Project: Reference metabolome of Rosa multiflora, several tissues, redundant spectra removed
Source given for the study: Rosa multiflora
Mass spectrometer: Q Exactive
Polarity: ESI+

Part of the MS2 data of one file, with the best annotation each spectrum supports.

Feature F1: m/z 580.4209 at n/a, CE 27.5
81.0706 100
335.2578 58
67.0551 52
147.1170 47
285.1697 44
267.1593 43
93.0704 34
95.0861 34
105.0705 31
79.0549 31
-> Ion C33H58NO7+, likely [M+NH4]+ of C33H54O7; structure open.
Peak formulas, by exact mass: 335.2578: C21H35O3+ | 285.1697: C15H25O5+ | 267.1593: C15H23O4+ | 147.1170: C11H15+ | 105.0705: C8H9+ | 95.0861: C7H11+ | 93.0704: C7H9+ | 81.0706: C6H9+ | 79.0549: C6H7+ | 67.0551: C5H7+

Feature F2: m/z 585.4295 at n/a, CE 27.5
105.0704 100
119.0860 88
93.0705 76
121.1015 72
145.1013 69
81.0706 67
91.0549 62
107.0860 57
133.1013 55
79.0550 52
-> Composition C40H57O3+; not identified further. Likely class: Prenol lipids.
Peak formulas, by exact mass: 145.1013: C11H13+ | 133.1013: C10H13+ | 121.1015: C9H13+ | 119.0860: C9H11+ | 107.0860: C8H11+ | 105.0704: C8H9+ | 93.0705: C7H9+ | 91.0549: C7H7+ | 81.0706: C6H9+ | 79.0550: C6H7+

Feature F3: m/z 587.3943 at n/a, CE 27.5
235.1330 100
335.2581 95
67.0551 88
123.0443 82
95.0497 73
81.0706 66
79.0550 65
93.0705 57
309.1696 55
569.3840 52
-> Composition C35H55O7+; not identified further.
Peak formulas, by exact mass: 569.3840: C35H53O6+ (loss of H2O) | 335.2581: C21H35O3+ | 309.1696: C17H25O5+ | 235.1330: C14H19O3+ | 123.0443: C7H7O2+ | 95.0497: C6H7O+ | 93.0705: C7H9+ | 81.0706: C6H9+ | 79.0550: C6H7+ | 67.0551: C5H7+

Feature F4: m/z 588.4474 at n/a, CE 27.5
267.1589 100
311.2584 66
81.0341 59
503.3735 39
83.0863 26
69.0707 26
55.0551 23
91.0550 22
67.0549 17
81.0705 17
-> Ion C32H62NO8+, likely [M+NH4]+ of C32H58O8; structure open.
Peak formulas, by exact mass: 503.3735: C31H51O5+ (loss of CH11NO3) | 311.2584: C19H35O3+ | 267.1589: C15H23O4+ | 91.0550: C7H7+ | 83.0863: C6H11+ | 81.0705: C6H9+ | 81.0341: C5H5O+ | 69.0707: C5H9+ | 67.0549: C5H7+ | 55.0551: C4H7+

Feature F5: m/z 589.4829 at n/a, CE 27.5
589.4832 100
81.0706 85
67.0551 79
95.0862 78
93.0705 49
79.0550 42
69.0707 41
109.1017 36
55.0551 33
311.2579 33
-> Tentative composition C37H65O5+.
Peak formulas, by exact mass: 589.4832: precursor | 311.2579: C19H35O3+ | 109.1017: C8H13+ | 95.0862: C7H11+ | 93.0705: C7H9+ | 81.0706: C6H9+ | 79.0550: C6H7+ | 69.0707: C5H9+ | 67.0551: C5H7+ | 55.0551: C4H7+

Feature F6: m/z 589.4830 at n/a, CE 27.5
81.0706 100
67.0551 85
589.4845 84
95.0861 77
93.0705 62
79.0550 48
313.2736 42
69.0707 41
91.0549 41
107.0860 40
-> Tentative composition C37H65O5+.
Peak formulas, by exact mass: 589.4845: precursor | 313.2736: C19H37O3+ | 107.0860: C8H11+ | 95.0861: C7H11+ | 93.0705: C7H9+ | 91.0549: C7H7+ | 81.0706: C6H9+ | 79.0550: C6H7+ | 69.0707: C5H9+ | 67.0551: C5H7+

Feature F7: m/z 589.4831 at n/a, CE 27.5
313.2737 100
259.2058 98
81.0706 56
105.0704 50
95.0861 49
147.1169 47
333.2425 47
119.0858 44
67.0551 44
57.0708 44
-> Ion C37H65O5+, likely [M+H]+ of C37H64O5; structure open. Likely class: Glycerolipids.
Peak formulas, by exact mass: 333.2425: C21H33O3+ | 313.2737: C19H37O3+ | 259.2058: C18H27O+ | 147.1169: C11H15+ | 119.0858: C9H11+ | 105.0704: C8H9+ | 95.0861: C7H11+ | 81.0706: C6H9+ | 67.0551: C5H7+ | 57.0708: C4H9+

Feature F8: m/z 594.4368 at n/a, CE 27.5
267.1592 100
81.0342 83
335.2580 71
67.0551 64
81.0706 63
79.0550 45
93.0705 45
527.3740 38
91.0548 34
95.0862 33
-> Ion C34H60NO7+, likely [M+NH4]+ of C34H56O7; structure open.
Peak formulas, by exact mass: 527.3740: C33H51O5+ (loss of CH9NO2) | 335.2580: C21H35O3+ | 267.1592: C15H23O4+ | 95.0862: C7H11+ | 93.0705: C7H9+ | 91.0548: C7H7+ | 81.0706: C6H9+ | 81.0342: C5H5O+ | 79.0550: C6H7+ | 67.0551: C5H7+

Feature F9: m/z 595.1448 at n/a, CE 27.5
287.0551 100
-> Composition C30H27O13+; not identified further. Likely class: Flavonoids.
Peak formulas, by exact mass: 287.0551: C15H11O6+

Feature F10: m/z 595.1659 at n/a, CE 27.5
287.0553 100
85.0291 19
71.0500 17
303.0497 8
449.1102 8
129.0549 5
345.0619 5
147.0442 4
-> [M+H]+ of C27H30O15. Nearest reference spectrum kaempferol-3-O-rutinoside, CC1OC(OCC2OC(Oc3c(-c4ccc(O)cc4)oc4cc(O)cc(O)c4c3=O)C(O)C(O)C2O)C(O)C(O)C1O; the fit is partial, so an isomer is as likely. Could also be Kaempferol-3-O-glucoside-3''-rhamnoside (CC1OC(OC2C(O)C(CO)OC(Oc3c(-c4ccc(O)cc4)oc4cc(O)cc(O)c4c3=O)C2O)C(O)C(O)C1O). Class: Phenylpropanoids and polyketides > Flavonoids.
Peak formulas, by exact mass: 449.1102: C21H21O11+ | 287.0553: C15H11O6+ | 129.0549: C6H9O3+ | 85.0291: C4H5O2+ | 71.0500: C4H7O+

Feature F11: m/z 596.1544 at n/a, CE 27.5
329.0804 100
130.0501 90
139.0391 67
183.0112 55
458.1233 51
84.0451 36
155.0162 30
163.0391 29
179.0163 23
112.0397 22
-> Ion C25H30N3O12S+, likely [M+H]+ of C25H29N3O12S; structure open. Likely class: Carboxylic acids and derivatives.
Structure candidates for C25H29N3O12S [M+H]+, most likely first: NC(CCC(=O)NC(CSc1cc(C2Oc3cc(O)cc(O)c3CC2O)cc(O)c1O)C(=O)NCC(=O)O)C(=O)O (in silico), p=6% | NC(CCC(=O)NC(CSc1c(C2Oc3cc(O)cc(O)c3CC2O)ccc(O)c1O)C(=O)NCC(=O)O)C(=O)O (in silico), p=5% | other, p=89%
Peak formulas, by exact mass: 458.1233: C18H24N3O9S+ | 329.0804: C13H17N2O6S+ | 183.0112: C8H7O3S+ | 179.0163: C9H7O2S+ | 163.0391: C9H7O3+ | 155.0162: C7H7O2S+ | 139.0391: C7H7O3+ | 130.0501: C5H8NO3+ | 112.0397: C5H6NO2+ | 84.0451: C4H6NO+

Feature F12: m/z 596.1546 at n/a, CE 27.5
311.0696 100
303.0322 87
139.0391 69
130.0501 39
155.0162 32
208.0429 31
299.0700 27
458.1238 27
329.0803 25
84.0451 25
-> Ion C25H30N3O12S+, likely [M+H]+ of C25H29N3O12S; structure open. Likely class: Carboxylic acids and derivatives.
Structure candidates for C25H29N3O12S [M+H]+, most likely first: NC(CCC(=O)NC(CSc1c(C2Oc3cc(O)cc(O)c3CC2O)ccc(O)c1O)C(=O)NCC(=O)O)C(=O)O (in silico), p=9% | NC(CCC(=O)NC(CSc1cc(C2Oc3cc(O)cc(O)c3CC2O)cc(O)c1O)C(=O)NCC(=O)O)C(=O)O (in silico), p=6% | other, p=85%
Peak formulas, by exact mass: 458.1238: C18H24N3O9S+ | 329.0803: C13H17N2O6S+ | 311.0696: C13H15N2O5S+ | 208.0429: C10H10NO2S+ | 155.0162: C7H7O2S+ | 139.0391: C7H7O3+ | 130.0501: C5H8NO3+ | 84.0451: C4H6NO+

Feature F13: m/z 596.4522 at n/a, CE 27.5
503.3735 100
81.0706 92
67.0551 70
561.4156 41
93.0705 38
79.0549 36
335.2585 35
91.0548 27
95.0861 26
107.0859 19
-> Ion C34H62NO7+, likely [M+NH4]+ of C34H58O7; structure open.
Peak formulas, by exact mass: 561.4156: C34H57O6+ (loss of H2O + NH3) | 503.3735: C31H51O5+ (loss of C3H11NO2) | 335.2585: C21H35O3+ | 107.0859: C8H11+ | 95.0861: C7H11+ | 93.0705: C7H9+ | 91.0548: C7H7+ | 81.0706: C6H9+ | 79.0549: C6H7+ | 67.0551: C5H7+

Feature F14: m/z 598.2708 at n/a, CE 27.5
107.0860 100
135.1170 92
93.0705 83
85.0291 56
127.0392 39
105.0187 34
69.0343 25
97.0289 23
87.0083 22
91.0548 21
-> Ion C25H44NO15+, likely [M+NH4]+ of C25H40O15; structure open.
Peak formulas, by exact mass: 135.1170: C10H15+ | 127.0392: C6H7O3+ | 107.0860: C8H11+ | 105.0187: C3H5O4+ | 97.0289: C5H5O2+ | 93.0705: C7H9+ | 91.0548: C7H7+ | 87.0083: C3H3O3+ | 85.0291: C4H5O2+ | 69.0343: C4H5O+

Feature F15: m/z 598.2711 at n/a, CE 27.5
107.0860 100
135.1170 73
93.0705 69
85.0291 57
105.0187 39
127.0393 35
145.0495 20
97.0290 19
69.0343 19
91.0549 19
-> Ion C25H44NO15+, likely [M+NH4]+ of C25H40O15; structure open.
Peak formulas, by exact mass: 145.0495: C6H9O4+ | 135.1170: C10H15+ | 127.0393: C6H7O3+ | 107.0860: C8H11+ | 105.0187: C3H5O4+ | 97.0290: C5H5O2+ | 93.0705: C7H9+ | 91.0549: C7H7+ | 85.0291: C4H5O2+ | 69.0343: C4H5O+

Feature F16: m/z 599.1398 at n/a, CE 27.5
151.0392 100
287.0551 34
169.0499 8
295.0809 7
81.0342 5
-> Composition C29H27O14+; not identified further.
Peak formulas, by exact mass: 295.0809: C14H15O7+ | 287.0551: C15H11O6+ | 169.0499: C8H9O4+ | 151.0392: C8H7O3+ | 81.0342: C5H5O+

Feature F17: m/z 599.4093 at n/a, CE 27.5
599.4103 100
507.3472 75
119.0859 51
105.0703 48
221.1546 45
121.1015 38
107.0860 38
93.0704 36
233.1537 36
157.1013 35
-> Composition C40H55O4+; not identified further. Likely class: Prenol lipids.
Peak formulas, by exact mass: 599.4103: precursor | 507.3472: C33H47O4+ (loss of C7H8) | 233.1537: C15H21O2+ | 221.1546: C14H21O2+ | 157.1013: C12H13+ | 121.1015: C9H13+ | 119.0859: C9H11+ | 107.0860: C8H11+ | 105.0703: C8H9+ | 93.0704: C7H9+

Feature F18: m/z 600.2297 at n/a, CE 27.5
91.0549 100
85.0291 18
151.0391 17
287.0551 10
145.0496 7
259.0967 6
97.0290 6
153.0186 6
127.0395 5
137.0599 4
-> Ion C27H38NO14+, likely [M+NH4]+ of C27H34O14; structure open.
Peak formulas, by exact mass: 287.0551: C15H11O6+ | 259.0967: C15H15O4+ | 153.0186: C7H5O4+ | 151.0391: C8H7O3+ | 145.0496: C6H9O4+ | 137.0599: C8H9O2+ | 127.0395: C6H7O3+ | 97.0290: C5H5O2+ | 91.0549: C7H7+ | 85.0291: C4H5O2+

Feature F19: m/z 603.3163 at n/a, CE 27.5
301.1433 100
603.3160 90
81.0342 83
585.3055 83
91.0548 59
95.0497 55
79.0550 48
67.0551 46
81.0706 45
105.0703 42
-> Tentative composition C33H47O10+.
Peak formulas, by exact mass: 603.3160: precursor | 585.3055: C33H45O9+ (loss of H2O) | 301.1433: C18H21O4+ | 105.0703: C8H9+ | 95.0497: C6H7O+ | 91.0548: C7H7+ | 81.0706: C6H9+ | 81.0342: C5H5O+ | 79.0550: C6H7+ | 67.0551: C5H7+

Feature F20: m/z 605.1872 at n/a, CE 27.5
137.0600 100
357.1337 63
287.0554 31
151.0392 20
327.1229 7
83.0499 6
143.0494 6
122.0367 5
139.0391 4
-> Composition C29H33O14+; not identified further.
Peak formulas, by exact mass: 357.1337: C20H21O6+ | 327.1229: C19H19O5+ | 287.0554: C15H11O6+ | 151.0392: C8H7O3+ | 143.0494: C10H7O+ | 139.0391: C7H7O3+ | 137.0600: C8H9O2+ | 83.0499: C5H7O+

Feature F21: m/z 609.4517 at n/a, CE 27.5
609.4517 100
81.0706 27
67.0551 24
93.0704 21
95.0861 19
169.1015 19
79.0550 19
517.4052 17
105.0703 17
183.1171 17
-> Composition C39H61O5+; not identified further.
Peak formulas, by exact mass: 609.4517: precursor | 517.4052: C36H53O2+ (loss of C3H8O3) | 183.1171: C14H15+ | 169.1015: C13H13+ | 105.0703: C8H9+ | 95.0861: C7H11+ | 93.0704: C7H9+ | 81.0706: C6H9+ | 79.0550: C6H7+ | 67.0551: C5H7+

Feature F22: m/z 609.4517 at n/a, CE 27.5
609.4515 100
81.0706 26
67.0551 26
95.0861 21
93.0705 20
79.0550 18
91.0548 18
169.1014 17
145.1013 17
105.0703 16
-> Composition C39H61O5+; not identified further.
Peak formulas, by exact mass: 609.4515: precursor | 169.1014: C13H13+ | 145.1013: C11H13+ | 105.0703: C8H9+ | 95.0861: C7H11+ | 93.0705: C7H9+ | 91.0548: C7H7+ | 81.0706: C6H9+ | 79.0550: C6H7+ | 67.0551: C5H7+

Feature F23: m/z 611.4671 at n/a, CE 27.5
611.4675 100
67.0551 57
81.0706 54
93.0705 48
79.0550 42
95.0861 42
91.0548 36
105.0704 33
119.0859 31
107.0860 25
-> Composition C39H63O5+; not identified further.
Peak formulas, by exact mass: 611.4675: precursor | 119.0859: C9H11+ | 107.0860: C8H11+ | 105.0704: C8H9+ | 95.0861: C7H11+ | 93.0705: C7H9+ | 91.0548: C7H7+ | 81.0706: C6H9+ | 79.0550: C6H7+ | 67.0551: C5H7+

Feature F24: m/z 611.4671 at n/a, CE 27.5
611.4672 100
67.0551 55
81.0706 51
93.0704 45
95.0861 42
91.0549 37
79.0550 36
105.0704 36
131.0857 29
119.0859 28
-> Composition C39H63O5+; not identified further.
Peak formulas, by exact mass: 611.4672: precursor | 131.0857: C10H11+ | 119.0859: C9H11+ | 105.0704: C8H9+ | 95.0861: C7H11+ | 93.0704: C7H9+ | 91.0549: C7H7+ | 81.0706: C6H9+ | 79.0550: C6H7+ | 67.0551: C5H7+

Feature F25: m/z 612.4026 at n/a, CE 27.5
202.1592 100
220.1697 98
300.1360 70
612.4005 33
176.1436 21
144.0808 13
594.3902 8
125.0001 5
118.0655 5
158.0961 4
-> Level 4: C33H58NO7P | [M+H]+.
Peak formulas, by exact mass: 612.4005: precursor | 300.1360: C14H23NO4P+ | 220.1697: C14H22NO+ | 202.1592: C14H20N+ | 176.1436: C12H18N+ | 158.0961: C11H12N+ | 144.0808: C10H10N+ | 125.0001: C2H6O4P+ | 118.0655: C8H8N+

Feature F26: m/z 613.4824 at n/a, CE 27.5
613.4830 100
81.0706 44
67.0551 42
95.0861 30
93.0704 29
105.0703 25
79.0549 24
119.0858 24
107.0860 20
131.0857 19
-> Ion C39H65O5+, likely [M+H]+ of C39H64O5; structure open. Likely class: Glycerolipids.
Peak formulas, by exact mass: 613.4830: precursor | 131.0857: C10H11+ | 119.0858: C9H11+ | 107.0860: C8H11+ | 105.0703: C8H9+ | 95.0861: C7H11+ | 93.0704: C7H9+ | 81.0706: C6H9+ | 79.0549: C6H7+ | 67.0551: C5H7+

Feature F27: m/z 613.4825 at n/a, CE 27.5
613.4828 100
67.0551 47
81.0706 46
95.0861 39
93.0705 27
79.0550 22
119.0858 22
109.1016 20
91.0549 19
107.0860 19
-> Ion C39H65O5+, likely [M+H]+ of C39H64O5; structure open. Likely class: Glycerolipids.
Peak formulas, by exact mass: 613.4828: precursor | 119.0858: C9H11+ | 109.1016: C8H13+ | 107.0860: C8H11+ | 95.0861: C7H11+ | 93.0705: C7H9+ | 91.0549: C7H7+ | 81.0706: C6H9+ | 79.0550: C6H7+ | 67.0551: C5H7+

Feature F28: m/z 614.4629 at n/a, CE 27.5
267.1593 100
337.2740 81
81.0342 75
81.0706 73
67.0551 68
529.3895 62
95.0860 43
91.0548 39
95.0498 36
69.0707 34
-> Ion C34H64NO8+, likely [M+NH4]+ of C34H60O8; structure open.
Peak formulas, by exact mass: 529.3895: C33H53O5+ (loss of CH11NO3) | 337.2740: C21H37O3+ | 267.1593: C15H23O4+ | 95.0860: C7H11+ | 95.0498: C6H7O+ | 91.0548: C7H7+ | 81.0706: C6H9+ | 81.0342: C5H5O+ | 69.0707: C5H9+ | 67.0551: C5H7+

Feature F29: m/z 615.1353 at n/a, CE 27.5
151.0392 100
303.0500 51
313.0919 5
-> Composition C29H27O15+; not identified further.
Peak formulas, by exact mass: 313.0919: C14H17O8+ | 303.0500: C15H11O7+ | 151.0392: C8H7O3+

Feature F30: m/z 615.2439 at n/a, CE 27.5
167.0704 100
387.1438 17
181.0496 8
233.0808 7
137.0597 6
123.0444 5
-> Tentative composition C32H39O12+.
Peak formulas, by exact mass: 387.1438: C21H23O7+ | 233.0808: C13H13O4+ | 181.0496: C9H9O4+ | 167.0704: C9H11O3+ | 137.0597: C8H9O2+ | 123.0444: C7H7O2+
